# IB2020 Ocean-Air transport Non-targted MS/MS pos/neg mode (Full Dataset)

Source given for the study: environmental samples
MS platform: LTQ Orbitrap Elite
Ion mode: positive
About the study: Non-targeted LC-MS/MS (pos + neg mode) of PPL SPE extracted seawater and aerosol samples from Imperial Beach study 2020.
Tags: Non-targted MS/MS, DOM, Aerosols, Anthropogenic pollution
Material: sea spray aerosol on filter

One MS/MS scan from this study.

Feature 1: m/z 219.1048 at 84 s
83.0487  53 (C5H7O+)
97.0644  388 (C6H9O+)
101.0593  350 (C5H9O2+)
115.0750  36 (C6H11O2+)
125.0594  479 (C7H9O2+ loss of C3H10OS)
129.0542  315 (C6H9O3+ loss of C4H10S)
139.0753  36 (C8H11O2+ loss of C2H8OS)
157.0856  238 (C8H13O3+ loss of C2H6S)
191.0699  24
219.1037  1000 (C10H19O3S+ precursor)
Best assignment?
Ion formula probably C10H19O3S+.
